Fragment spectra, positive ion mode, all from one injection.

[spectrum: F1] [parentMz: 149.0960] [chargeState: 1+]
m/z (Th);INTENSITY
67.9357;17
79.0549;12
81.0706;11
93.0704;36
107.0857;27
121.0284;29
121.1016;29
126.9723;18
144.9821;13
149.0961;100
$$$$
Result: Ion formula C10H13O+; adduct and structure open. Estimated probability 1.00. RT = 381 s.
Assigned peaks: m/z 79.0549 C6H7+ | m/z 81.0706 C6H9+ | m/z 93.0704 C7H9+ | m/z 107.0857 C8H11+ | m/z 121.1016 C9H13+ | m/z 149.0961 C10H13O+ (precursor)

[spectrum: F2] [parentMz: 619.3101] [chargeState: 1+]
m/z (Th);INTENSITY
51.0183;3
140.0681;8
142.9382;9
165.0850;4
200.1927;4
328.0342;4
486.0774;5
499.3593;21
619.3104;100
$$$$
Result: Not annotated. RT = 396 s

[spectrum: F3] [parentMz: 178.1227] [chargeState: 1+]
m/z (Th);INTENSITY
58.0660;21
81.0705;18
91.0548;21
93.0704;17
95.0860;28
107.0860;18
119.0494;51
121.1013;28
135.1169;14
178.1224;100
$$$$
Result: Ion formula C11H16NO+; adduct and structure open. Estimated probability 0.98. RT = 401 s.
Assigned peaks: m/z 58.0660 C3H8N+ | m/z 81.0705 C6H9+ | m/z 91.0548 C7H7+ | m/z 93.0704 C7H9+ | m/z 95.0860 C7H11+ | m/z 107.0860 C8H11+ | m/z 119.0494 C8H7O+ | m/z 121.1013 C9H13+ | m/z 135.1169 C10H15+ | m/z 178.1224 C11H16NO+ (precursor)
Possible structures for C11H16NO [M]+ (probability): (2-formylphenyl)methyl-trimethylazanium, C[N+](C)(C)Cc1ccccc1C=O 0.21 | trimethyl(phenacyl)azanium, C[N+](C)(C)CC(=O)c1ccccc1 0.16 | (4-formylphenyl)methyl-trimethylazanium, C[N+](C)(C)Cc1ccc(C=O)cc1 0.11 | (3-formylphenyl)methyl-trimethylazanium, C[N+](C)(C)Cc1cccc(C=O)c1 0.08 | something else 0.44

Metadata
Species: Rattus norvegicus
Mass spectrometer: Q Exactive
Study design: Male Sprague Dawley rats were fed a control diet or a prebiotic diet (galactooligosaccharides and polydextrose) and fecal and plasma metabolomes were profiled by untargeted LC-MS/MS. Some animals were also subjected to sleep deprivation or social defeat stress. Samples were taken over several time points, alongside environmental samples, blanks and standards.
Material: feces
Extract: methanol-water methanol-water (1:1)
Strain: Sprague Dawley
Latitude and longitude as deposited: 42.06 N, 87.67 W
Treatment: control diet
Method: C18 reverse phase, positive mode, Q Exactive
Time: time point 2
Study: ONR Primary - Stool and Plasma
Keywords: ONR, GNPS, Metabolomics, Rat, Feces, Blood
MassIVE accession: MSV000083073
